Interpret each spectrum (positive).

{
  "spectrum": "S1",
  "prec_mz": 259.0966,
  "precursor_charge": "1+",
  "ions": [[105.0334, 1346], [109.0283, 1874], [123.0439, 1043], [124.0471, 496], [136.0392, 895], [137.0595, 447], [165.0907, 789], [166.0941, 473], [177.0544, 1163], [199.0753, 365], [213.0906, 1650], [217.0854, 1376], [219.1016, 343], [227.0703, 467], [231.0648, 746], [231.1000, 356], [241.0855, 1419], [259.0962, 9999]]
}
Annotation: The ion is C15H15O4+. (p = 1.00). Retention time: 4.1 min.
Annotated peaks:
105.0334: C7H5O+
109.0283: C6H5O2+
123.0439: C7H7O2+
137.0595: C8H9O2+
177.0544: C10H9O3+ (C5H6O lost)
199.0753: C13H11O2+ (C2H4O2 lost)
213.0906: C14H13O2+ (CH2O2 lost)
217.0854: C13H13O3+ (C2H2O lost)
227.0703: C14H11O3+ (CH4O lost)
231.0648: C13H11O4+ (C2H4 lost)
241.0855: C15H13O3+ (H2O lost)
259.0962: C15H15O4+ (precursor)

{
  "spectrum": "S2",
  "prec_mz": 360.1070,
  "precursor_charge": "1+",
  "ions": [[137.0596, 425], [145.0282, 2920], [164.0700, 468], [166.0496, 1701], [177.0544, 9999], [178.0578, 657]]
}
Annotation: C18H18NO7+; most likely C18H17NO7 as [M+H]+. No structure assigned. (p = 0.95). Retention time: 4.1 min.
Annotated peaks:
137.0596: C8H9O2+
145.0282: C9H5O2+
164.0700: C9H10NO2+
166.0496: C8H8NO3+
177.0544: C10H9O3+

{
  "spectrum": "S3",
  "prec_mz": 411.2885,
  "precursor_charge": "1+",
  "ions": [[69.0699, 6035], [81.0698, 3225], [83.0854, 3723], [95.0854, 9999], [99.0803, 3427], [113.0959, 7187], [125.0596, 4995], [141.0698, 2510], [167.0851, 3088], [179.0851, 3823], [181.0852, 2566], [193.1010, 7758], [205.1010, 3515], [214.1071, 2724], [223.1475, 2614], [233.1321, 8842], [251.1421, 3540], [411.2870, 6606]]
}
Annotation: The ion is C27H39O3+. (p = 0.93). Retention time: 4.1 min.
Annotated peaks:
69.0699: C5H9+
81.0698: C6H9+
83.0854: C6H11+
95.0854: C7H11+
99.0803: C6H11O+
113.0959: C7H13O+
125.0596: C7H9O2+
141.0698: C11H9+
167.0851: C13H11+
179.0851: C14H11+
181.0852: C10H13O3+
193.1010: C15H13+
205.1010: C16H13+
223.1475: C17H19+
251.1421: C18H19O+
411.2870: C27H39O3+ (precursor)

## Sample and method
Organism: Alternaria
Instrument: Q Exactive
Sample: method: C18 reverse phase, positive ESI, Q Exactive; time: 3 weeks; extract: ethyl acetate; material: fungal culture extract
Dataset: Chemical and Genetic Fungal Diversity
Accession: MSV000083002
